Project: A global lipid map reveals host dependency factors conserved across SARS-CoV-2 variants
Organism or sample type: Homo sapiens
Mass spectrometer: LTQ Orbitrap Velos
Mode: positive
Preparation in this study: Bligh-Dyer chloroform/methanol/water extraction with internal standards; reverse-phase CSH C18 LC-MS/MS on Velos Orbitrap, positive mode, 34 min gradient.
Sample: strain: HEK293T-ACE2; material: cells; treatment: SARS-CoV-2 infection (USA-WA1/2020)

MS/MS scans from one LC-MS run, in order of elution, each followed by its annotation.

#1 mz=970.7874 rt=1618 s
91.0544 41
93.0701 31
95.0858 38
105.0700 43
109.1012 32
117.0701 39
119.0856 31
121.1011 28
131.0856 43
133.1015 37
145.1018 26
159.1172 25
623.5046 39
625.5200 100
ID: [M+NH4]+ of TG 60:11, C63H100O6 (rule-based lipid annotation).
Assigned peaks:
- 91.0544 C7H7+
- 93.0701 C7H9+
- 95.0858 C7H11+
- 105.0700 C8H9+
- 109.1012 C8H13+
- 117.0701 C9H9+
- 119.0856 C9H11+
- 121.1011 C9H13+
- 131.0856 C10H11+
- 133.1015 C10H13+
- 145.1018 C11H13+
- 159.1172 C12H15+
- 623.5046 C41H67O4+
- 625.5200 C41H69O4+

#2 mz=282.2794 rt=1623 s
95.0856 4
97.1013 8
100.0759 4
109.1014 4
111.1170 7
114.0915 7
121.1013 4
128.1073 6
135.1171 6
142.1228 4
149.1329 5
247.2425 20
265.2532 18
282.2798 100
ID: Lipid FA 18:1 amide (C18H35NO, [M+H]+), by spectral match. Compound class: fatty acid amide.
Assigned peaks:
- 95.0856 C7H11+
- 97.1013 C7H13+
- 100.0759 C5H10NO+
- 109.1014 C8H13+
- 111.1170 C8H15+
- 114.0915 C6H12NO+
- 121.1013 C9H13+
- 128.1073 C7H14NO+
- 135.1171 C10H15+
- 142.1228 C8H16NO+
- 149.1329 C11H17+
- 247.2425 C18H31+ loss of H2O + NH3
- 265.2532 C18H33O+ loss of NH3
- 282.2798 C18H36NO+ precursor

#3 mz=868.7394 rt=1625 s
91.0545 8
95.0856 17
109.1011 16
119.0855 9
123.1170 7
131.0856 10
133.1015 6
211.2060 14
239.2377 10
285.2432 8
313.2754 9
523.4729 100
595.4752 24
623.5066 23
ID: triacylglycerol; TG 52:6; C55H94O6; [M+NH4]+.
Assigned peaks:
- 91.0545 C7H7+
- 95.0856 C7H11+
- 109.1011 C8H13+
- 119.0855 C9H11+
- 123.1170 C9H15+
- 131.0856 C10H11+
- 133.1015 C10H13+
- 211.2060 C14H27O+
- 239.2377 C16H31O+
- 285.2432 C17H33O3+
- 523.4729 C33H63O4+
- 595.4752 C39H63O4+
- 623.5066 C41H67O4+

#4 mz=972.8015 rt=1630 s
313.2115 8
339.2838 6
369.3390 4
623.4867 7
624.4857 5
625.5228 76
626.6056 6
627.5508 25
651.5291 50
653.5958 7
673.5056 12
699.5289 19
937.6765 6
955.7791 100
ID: Ion formula C63H106NO6+; adduct and structure open. Class: Glycerolipids. Estimated probability 0.98.
Assigned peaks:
- 625.5228 C44H67NO+•
- 627.5508 C45H71O+
- 955.7791 C63H103O6+ loss of NH3

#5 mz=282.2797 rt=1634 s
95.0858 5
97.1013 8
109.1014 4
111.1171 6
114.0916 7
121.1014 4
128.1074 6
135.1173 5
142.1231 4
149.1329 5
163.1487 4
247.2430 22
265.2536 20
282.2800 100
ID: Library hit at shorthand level: FA 18:1 amide | C18H35NO | [M+H]+. Belongs to fatty acid amide.
Assigned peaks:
- 95.0858 C7H11+
- 97.1013 C7H13+
- 109.1014 C8H13+
- 111.1171 C8H15+
- 114.0916 C6H12NO+
- 121.1014 C9H13+
- 128.1074 C7H14NO+
- 135.1173 C10H15+
- 142.1231 C8H16NO+
- 149.1329 C11H17+
- 247.2430 C18H31+ loss of H2O + NH3
- 265.2536 C18H33O+ loss of NH3
- 282.2800 C18H36NO+ precursor

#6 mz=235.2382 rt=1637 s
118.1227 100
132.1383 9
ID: Ion formula C12H31N2O2+; adduct and structure open. Estimated probability 0.97.
Assigned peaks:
- 118.1227 C6H16NO+
- 132.1383 C7H18NO+

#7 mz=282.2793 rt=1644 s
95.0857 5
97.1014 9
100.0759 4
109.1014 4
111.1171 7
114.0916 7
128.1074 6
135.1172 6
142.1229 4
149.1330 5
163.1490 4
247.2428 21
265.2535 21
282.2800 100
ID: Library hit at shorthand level: FA 18:1 amide | C18H35NO | [M+H]+.
Assigned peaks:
- 95.0857 C7H11+
- 97.1014 C7H13+
- 100.0759 C5H10NO+
- 109.1014 C8H13+
- 111.1171 C8H15+
- 114.0916 C6H12NO+
- 128.1074 C7H14NO+
- 135.1172 C10H15+
- 142.1229 C8H16NO+
- 149.1330 C11H17+
- 247.2428 C18H31+ loss of H2O + NH3
- 265.2535 C18H33O+ loss of NH3
- 282.2800 C18H36NO+ precursor

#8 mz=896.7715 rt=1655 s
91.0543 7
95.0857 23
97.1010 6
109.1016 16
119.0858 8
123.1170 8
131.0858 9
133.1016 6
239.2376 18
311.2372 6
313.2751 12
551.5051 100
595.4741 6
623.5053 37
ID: [M+NH4]+ of TG 54:6, C57H98O6 (rule-based lipid annotation).
Assigned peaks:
- 91.0543 C7H7+
- 95.0857 C7H11+
- 97.1010 C7H13+
- 109.1016 C8H13+
- 119.0858 C9H11+
- 123.1170 C9H15+
- 131.0858 C10H11+
- 133.1016 C10H13+
- 239.2376 C16H31O+
- 311.2372 C22H31O+
- 313.2751 C19H37O3+
- 551.5051 C35H67O4+
- 595.4741 C39H63O4+
- 623.5053 C41H67O4+

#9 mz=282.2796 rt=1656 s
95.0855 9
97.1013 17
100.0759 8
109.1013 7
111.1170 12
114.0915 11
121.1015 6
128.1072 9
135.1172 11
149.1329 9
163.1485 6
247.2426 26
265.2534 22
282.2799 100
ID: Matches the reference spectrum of FA 18:1 amide: C18H35NO, ion [M+H]+. Double-bond position and branching are not determined.
Assigned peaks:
- 95.0855 C7H11+
- 97.1013 C7H13+
- 100.0759 C5H10NO+
- 109.1013 C8H13+
- 111.1170 C8H15+
- 114.0915 C6H12NO+
- 121.1015 C9H13+
- 128.1072 C7H14NO+
- 135.1172 C10H15+
- 149.1329 C11H17+
- 247.2426 C18H31+ loss of H2O + NH3
- 265.2534 C18H33O+ loss of NH3
- 282.2799 C18H36NO+ precursor

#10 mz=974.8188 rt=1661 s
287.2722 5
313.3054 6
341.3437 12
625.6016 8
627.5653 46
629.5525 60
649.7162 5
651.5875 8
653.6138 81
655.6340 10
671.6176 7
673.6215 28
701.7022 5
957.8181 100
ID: Ion formula C63H108NO6+; adduct and structure open. Class: Glycerolipids. Estimated probability 0.95.
Assigned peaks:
- 629.5525 C41H73O4+
- 651.5875 C48H75+
- 653.6138 C44H79NO2+•
- 957.8181 C63H107NO5+•

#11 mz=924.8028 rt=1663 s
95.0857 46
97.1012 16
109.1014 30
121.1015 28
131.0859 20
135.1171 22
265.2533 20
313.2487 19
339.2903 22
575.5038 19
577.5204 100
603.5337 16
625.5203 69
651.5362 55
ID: Level 3: TG 56:6 | C59H102O6 | [M+NH4]+.
Assigned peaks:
- 95.0857 C7H11+
- 97.1012 C7H13+
- 109.1014 C8H13+
- 121.1015 C9H13+
- 131.0859 C10H11+
- 135.1171 C10H15+
- 265.2533 C18H33O+
- 339.2903 C21H39O3+
- 575.5038 C37H67O4+
- 577.5204 C37H69O4+
- 625.5203 C41H69O4+
- 651.5362 C43H71O4+

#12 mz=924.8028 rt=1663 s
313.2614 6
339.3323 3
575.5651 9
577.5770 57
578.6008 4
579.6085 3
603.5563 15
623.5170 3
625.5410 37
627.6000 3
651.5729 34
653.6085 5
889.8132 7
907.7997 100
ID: Ion formula C59H106NO6+; adduct and structure open. Class: Glycerolipids. Estimated probability 0.96.
Assigned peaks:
- 603.5563 C36H75O6+
- 625.5410 C38H73O6+
- 651.5729 C44H75O3+
- 653.6085 C41H81O5+
- 907.7997 C59H105NO5+•

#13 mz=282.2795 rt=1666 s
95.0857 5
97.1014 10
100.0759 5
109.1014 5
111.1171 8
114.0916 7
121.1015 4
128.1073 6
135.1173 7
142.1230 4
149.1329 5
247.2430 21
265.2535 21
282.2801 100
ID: FA 18:1 amide, C18H35NO, [M+H]+ (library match).
Assigned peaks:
- 95.0857 C7H11+
- 97.1014 C7H13+
- 100.0759 C5H10NO+
- 109.1014 C8H13+
- 111.1171 C8H15+
- 114.0916 C6H12NO+
- 121.1015 C9H13+
- 128.1073 C7H14NO+
- 135.1173 C10H15+
- 142.1230 C8H16NO+
- 149.1329 C11H17+
- 247.2430 C18H31+ loss of H2O + NH3
- 265.2535 C18H33O+ loss of NH3
- 282.2801 C18H36NO+ precursor

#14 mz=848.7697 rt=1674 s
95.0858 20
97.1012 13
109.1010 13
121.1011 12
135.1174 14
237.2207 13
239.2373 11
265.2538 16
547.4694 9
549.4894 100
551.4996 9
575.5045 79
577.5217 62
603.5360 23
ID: [M+NH4]+ of TG 50:2, C53H98O6 (rule-based lipid annotation).
Assigned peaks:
- 95.0858 C7H11+
- 97.1012 C7H13+
- 109.1010 C8H13+
- 121.1011 C9H13+
- 135.1174 C10H15+
- 239.2373 C16H31O+
- 265.2538 C18H33O+
- 549.4894 C35H65O4+
- 575.5045 C37H67O4+
- 577.5217 C37H69O4+
- 603.5360 C39H71O4+

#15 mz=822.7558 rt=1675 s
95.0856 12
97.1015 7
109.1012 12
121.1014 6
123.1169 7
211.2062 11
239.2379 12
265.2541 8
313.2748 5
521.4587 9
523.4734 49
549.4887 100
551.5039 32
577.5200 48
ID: triacylglycerol; TG 48:1; C51H96O6; [M+NH4]+.
Assigned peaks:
- 95.0856 C7H11+
- 97.1015 C7H13+
- 109.1012 C8H13+
- 121.1014 C9H13+
- 123.1169 C9H15+
- 211.2062 C14H27O+
- 239.2379 C16H31O+
- 265.2541 C18H33O+
- 313.2748 C19H37O3+
- 521.4587 C33H61O4+
- 523.4734 C33H63O4+
- 549.4887 C35H65O4+
- 551.5039 C35H67O4+
- 577.5200 C37H69O4+

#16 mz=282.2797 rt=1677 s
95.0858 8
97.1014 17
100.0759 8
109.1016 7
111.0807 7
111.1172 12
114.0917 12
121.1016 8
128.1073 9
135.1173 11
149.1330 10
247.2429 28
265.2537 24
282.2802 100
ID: Lipid FA 18:1 amide (C18H35NO, [M+H]+), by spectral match. Compound class: fatty acid amide.
Assigned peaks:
- 95.0858 C7H11+
- 97.1014 C7H13+
- 100.0759 C5H10NO+
- 109.1016 C8H13+
- 111.0807 C7H11O+
- 111.1172 C8H15+
- 114.0917 C6H12NO+
- 121.1016 C9H13+
- 128.1073 C7H14NO+
- 135.1173 C10H15+
- 149.1330 C11H17+
- 247.2429 C18H31+ loss of H2O + NH3
- 265.2537 C18H33O+ loss of NH3
- 282.2802 C18H36NO+ precursor

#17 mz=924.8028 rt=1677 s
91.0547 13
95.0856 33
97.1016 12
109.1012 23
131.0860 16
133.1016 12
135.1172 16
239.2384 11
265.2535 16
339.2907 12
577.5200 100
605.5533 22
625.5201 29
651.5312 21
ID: [M+NH4]+ of TG 56:6, C59H102O6 (rule-based lipid annotation).
Assigned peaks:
- 91.0547 C7H7+
- 95.0856 C7H11+
- 97.1016 C7H13+
- 109.1012 C8H13+
- 131.0860 C10H11+
- 133.1016 C10H13+
- 135.1172 C10H15+
- 239.2384 C16H31O+
- 265.2535 C18H33O+
- 339.2907 C21H39O3+
- 577.5200 C37H69O4+
- 605.5533 C39H73O4+
- 625.5201 C41H69O4+

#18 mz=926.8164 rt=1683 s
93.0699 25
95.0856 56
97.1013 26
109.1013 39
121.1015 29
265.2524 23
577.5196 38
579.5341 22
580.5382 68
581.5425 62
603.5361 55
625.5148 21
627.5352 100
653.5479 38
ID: Level 3: TG 56:5 | C59H104O6 | [M+NH4]+.
Assigned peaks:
- 93.0699 C7H9+
- 95.0856 C7H11+
- 97.1013 C7H13+
- 109.1013 C8H13+
- 121.1015 C9H13+
- 265.2524 C18H33O+
- 577.5196 C37H69O4+
- 579.5341 C37H71O4+
- 603.5361 C39H71O4+
- 627.5352 C41H71O4+

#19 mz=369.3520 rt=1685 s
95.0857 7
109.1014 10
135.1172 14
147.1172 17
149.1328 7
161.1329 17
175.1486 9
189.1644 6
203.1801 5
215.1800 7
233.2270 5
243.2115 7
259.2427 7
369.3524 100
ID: Ion formula C27H45+; adduct and structure open. Class: Steroids and steroid derivatives. Estimated probability 1.00.
Assigned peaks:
- 95.0857 C7H11+
- 109.1014 C8H13+
- 135.1172 C10H15+
- 147.1172 C11H15+
- 149.1328 C11H17+
- 161.1329 C12H17+
- 175.1486 C13H19+
- 189.1644 C14H21+
- 203.1801 C15H23+
- 215.1800 C16H23+
- 233.2270 C17H29+
- 243.2115 C18H27+
- 259.2427 C19H31+
- 369.3524 C27H45+ precursor

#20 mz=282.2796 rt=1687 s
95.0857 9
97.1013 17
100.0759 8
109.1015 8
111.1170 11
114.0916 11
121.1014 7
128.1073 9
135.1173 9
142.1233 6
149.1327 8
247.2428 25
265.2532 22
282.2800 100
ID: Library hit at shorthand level: FA 18:1 amide | C18H35NO | [M+H]+. Double-bond position and branching are not determined. Class: fatty acid amide.
Assigned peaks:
- 95.0857 C7H11+
- 97.1013 C7H13+
- 100.0759 C5H10NO+
- 109.1015 C8H13+
- 111.1170 C8H15+
- 114.0916 C6H12NO+
- 121.1014 C9H13+
- 128.1073 C7H14NO+
- 135.1173 C10H15+
- 142.1233 C8H16NO+
- 149.1327 C11H17+
- 247.2428 C18H31+ loss of H2O + NH3
- 265.2532 C18H33O+ loss of NH3
- 282.2800 C18H36NO+ precursor

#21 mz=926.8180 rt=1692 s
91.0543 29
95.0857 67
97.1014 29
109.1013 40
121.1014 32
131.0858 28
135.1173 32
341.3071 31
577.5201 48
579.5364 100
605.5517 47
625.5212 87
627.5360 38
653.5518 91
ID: Lipid: TG 56:5 (C59H104O6, [M+NH4]+).
Assigned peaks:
- 91.0543 C7H7+
- 95.0857 C7H11+
- 97.1014 C7H13+
- 109.1013 C8H13+
- 121.1014 C9H13+
- 131.0858 C10H11+
- 135.1173 C10H15+
- 577.5201 C37H69O4+
- 579.5364 C37H71O4+
- 605.5517 C39H73O4+
- 625.5212 C41H69O4+
- 627.5360 C41H71O4+
- 653.5518 C43H73O4+

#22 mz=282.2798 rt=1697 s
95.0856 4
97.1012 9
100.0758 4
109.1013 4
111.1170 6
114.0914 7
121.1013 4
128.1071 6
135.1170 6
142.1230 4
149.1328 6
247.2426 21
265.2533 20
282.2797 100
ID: C18H35NO, seen as [M+H]+: FA 18:1 amide. (fatty acid amide).
Assigned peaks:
- 95.0856 C7H11+
- 97.1012 C7H13+
- 100.0758 C5H10NO+
- 109.1013 C8H13+
- 111.1170 C8H15+
- 114.0914 C6H12NO+
- 121.1013 C9H13+
- 128.1071 C7H14NO+
- 135.1170 C10H15+
- 142.1230 C8H16NO+
- 149.1328 C11H17+
- 247.2426 C18H31+ loss of H2O + NH3
- 265.2533 C18H33O+ loss of NH3
- 282.2797 C18H36NO+ precursor

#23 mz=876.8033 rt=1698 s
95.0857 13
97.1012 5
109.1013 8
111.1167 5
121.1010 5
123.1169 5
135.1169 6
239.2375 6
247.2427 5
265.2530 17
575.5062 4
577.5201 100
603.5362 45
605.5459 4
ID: triacylglycerol; TG 52:2; C55H102O6; [M+NH4]+.
Assigned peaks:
- 95.0857 C7H11+
- 97.1012 C7H13+
- 109.1013 C8H13+
- 111.1167 C8H15+
- 121.1010 C9H13+
- 123.1169 C9H15+
- 135.1169 C10H15+
- 239.2375 C16H31O+
- 247.2427 C18H31+
- 265.2530 C18H33O+
- 577.5201 C37H69O4+
- 603.5362 C39H71O4+

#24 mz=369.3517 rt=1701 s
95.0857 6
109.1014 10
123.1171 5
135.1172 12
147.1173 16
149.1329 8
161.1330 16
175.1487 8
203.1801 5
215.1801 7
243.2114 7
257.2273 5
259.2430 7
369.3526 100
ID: Ion formula C27H45+; adduct and structure open. Class: Steroids and steroid derivatives. Estimated probability 1.00.
Assigned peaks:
- 95.0857 C7H11+
- 109.1014 C8H13+
- 123.1171 C9H15+
- 135.1172 C10H15+
- 147.1173 C11H15+
- 149.1329 C11H17+
- 161.1330 C12H17+
- 175.1487 C13H19+
- 203.1801 C15H23+
- 215.1801 C16H23+
- 243.2114 C18H27+
- 257.2273 C19H29+
- 259.2430 C19H31+
- 369.3526 C27H45+ precursor

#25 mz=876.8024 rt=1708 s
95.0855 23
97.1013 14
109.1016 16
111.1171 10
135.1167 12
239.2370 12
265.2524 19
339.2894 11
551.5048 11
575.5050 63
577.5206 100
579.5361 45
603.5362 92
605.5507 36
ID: [M+NH4]+ of TG 52:2, C55H102O6 (rule-based lipid annotation).
Assigned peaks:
- 95.0855 C7H11+
- 97.1013 C7H13+
- 109.1016 C8H13+
- 111.1171 C8H15+
- 135.1167 C10H15+
- 239.2370 C16H31O+
- 265.2524 C18H33O+
- 339.2894 C21H39O3+
- 551.5048 C35H67O4+
- 575.5050 C37H67O4+
- 577.5206 C37H69O4+
- 579.5361 C37H71O4+
- 603.5362 C39H71O4+
- 605.5507 C39H73O4+

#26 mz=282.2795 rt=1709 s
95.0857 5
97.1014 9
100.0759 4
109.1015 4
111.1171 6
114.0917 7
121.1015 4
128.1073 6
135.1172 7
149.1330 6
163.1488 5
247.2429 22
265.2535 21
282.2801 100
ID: FA 18:1 amide, C18H35NO, [M+H]+ (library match).
Assigned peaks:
- 95.0857 C7H11+
- 97.1014 C7H13+
- 100.0759 C5H10NO+
- 109.1015 C8H13+
- 111.1171 C8H15+
- 114.0917 C6H12NO+
- 121.1015 C9H13+
- 128.1073 C7H14NO+
- 135.1172 C10H15+
- 149.1330 C11H17+
- 247.2429 C18H31+ loss of H2O + NH3
- 265.2535 C18H33O+ loss of NH3
- 282.2801 C18H36NO+ precursor

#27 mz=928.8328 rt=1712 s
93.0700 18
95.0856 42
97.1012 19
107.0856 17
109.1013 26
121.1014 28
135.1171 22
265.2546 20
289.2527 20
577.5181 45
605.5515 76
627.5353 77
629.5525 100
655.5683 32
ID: triacylglycerol; TG 56:4; C59H106O6; [M+NH4]+.
Assigned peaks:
- 93.0700 C7H9+
- 95.0856 C7H11+
- 97.1012 C7H13+
- 107.0856 C8H11+
- 109.1013 C8H13+
- 121.1014 C9H13+
- 135.1171 C10H15+
- 289.2527 C20H33O+
- 605.5515 C39H73O4+
- 627.5353 C41H71O4+
- 629.5525 C41H73O4+
- 655.5683 C43H75O4+

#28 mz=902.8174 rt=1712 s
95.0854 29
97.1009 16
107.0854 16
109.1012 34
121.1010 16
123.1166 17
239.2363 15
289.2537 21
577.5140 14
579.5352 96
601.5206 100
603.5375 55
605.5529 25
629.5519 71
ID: Lipid: TG 54:3 (C57H104O6, [M+NH4]+).
Assigned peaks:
- 95.0854 C7H11+
- 97.1009 C7H13+
- 107.0854 C8H11+
- 109.1012 C8H13+
- 121.1010 C9H13+
- 123.1166 C9H15+
- 289.2537 C20H33O+
- 579.5352 C37H71O4+
- 601.5206 C39H69O4+
- 603.5375 C39H71O4+
- 605.5529 C39H73O4+
- 629.5519 C41H73O4+

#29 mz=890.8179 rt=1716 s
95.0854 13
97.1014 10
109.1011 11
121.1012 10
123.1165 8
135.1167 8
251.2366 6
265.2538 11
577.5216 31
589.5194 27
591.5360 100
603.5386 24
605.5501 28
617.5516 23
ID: [M+NH4]+ of TG 53:2, C56H104O6 (rule-based lipid annotation).
Assigned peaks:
- 95.0854 C7H11+
- 97.1014 C7H13+
- 109.1011 C8H13+
- 121.1012 C9H13+
- 123.1165 C9H15+
- 135.1167 C10H15+
- 251.2366 C17H31O+
- 265.2538 C18H33O+
- 577.5216 C37H69O4+
- 589.5194 C38H69O4+
- 591.5360 C38H71O4+
- 605.5501 C39H73O4+
- 617.5516 C40H73O4+

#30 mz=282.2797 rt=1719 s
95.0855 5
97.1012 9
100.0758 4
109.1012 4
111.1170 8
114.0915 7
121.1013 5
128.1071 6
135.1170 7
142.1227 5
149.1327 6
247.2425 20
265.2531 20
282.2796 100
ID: C18H35NO, seen as [M+H]+: FA 18:1 amide. Belongs to fatty acid amide.
Assigned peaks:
- 95.0855 C7H11+
- 97.1012 C7H13+
- 100.0758 C5H10NO+
- 109.1012 C8H13+
- 111.1170 C8H15+
- 114.0915 C6H12NO+
- 121.1013 C9H13+
- 128.1071 C7H14NO+
- 135.1170 C10H15+
- 142.1227 C8H16NO+
- 149.1327 C11H17+
- 247.2425 C18H31+ loss of H2O + NH3
- 265.2531 C18H33O+ loss of NH3
- 282.2796 C18H36NO+ precursor

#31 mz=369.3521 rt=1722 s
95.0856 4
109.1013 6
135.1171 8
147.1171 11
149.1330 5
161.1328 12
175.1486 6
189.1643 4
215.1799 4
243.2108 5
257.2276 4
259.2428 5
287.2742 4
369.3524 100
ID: Ion formula C27H45+; adduct and structure open. Estimated probability 1.00.
Assigned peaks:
- 95.0856 C7H11+
- 109.1013 C8H13+
- 135.1171 C10H15+
- 147.1171 C11H15+
- 149.1330 C11H17+
- 161.1328 C12H17+
- 175.1486 C13H19+
- 189.1643 C14H21+
- 215.1799 C16H23+
- 243.2108 C18H27+
- 257.2276 C19H29+
- 259.2428 C19H31+
- 287.2742 C21H35+ loss of C6H10
- 369.3524 C27H45+ precursor

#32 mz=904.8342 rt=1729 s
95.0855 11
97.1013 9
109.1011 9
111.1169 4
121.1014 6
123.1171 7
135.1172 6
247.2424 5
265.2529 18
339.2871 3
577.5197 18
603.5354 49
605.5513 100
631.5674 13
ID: Level 3: TG 54:2 | C57H106O6 | [M+NH4]+.
Assigned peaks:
- 95.0855 C7H11+
- 97.1013 C7H13+
- 109.1011 C8H13+
- 111.1169 C8H15+
- 121.1014 C9H13+
- 123.1171 C9H15+
- 135.1172 C10H15+
- 247.2424 C18H31+
- 265.2529 C18H33O+
- 577.5197 C37H69O4+
- 603.5354 C39H71O4+
- 605.5513 C39H73O4+
- 631.5674 C41H75O4+

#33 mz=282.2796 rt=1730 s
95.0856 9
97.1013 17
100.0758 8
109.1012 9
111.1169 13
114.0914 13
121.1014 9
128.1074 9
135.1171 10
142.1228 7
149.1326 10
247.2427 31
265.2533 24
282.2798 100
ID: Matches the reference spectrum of FA 18:1 amide: C18H35NO, ion [M+H]+. Class: fatty acid amide.
Assigned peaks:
- 95.0856 C7H11+
- 97.1013 C7H13+
- 100.0758 C5H10NO+
- 109.1012 C8H13+
- 111.1169 C8H15+
- 114.0914 C6H12NO+
- 121.1014 C9H13+
- 128.1074 C7H14NO+
- 135.1171 C10H15+
- 142.1228 C8H16NO+
- 149.1326 C11H17+
- 247.2427 C18H31+ loss of H2O + NH3
- 265.2533 C18H33O+ loss of NH3
- 282.2798 C18H36NO+ precursor
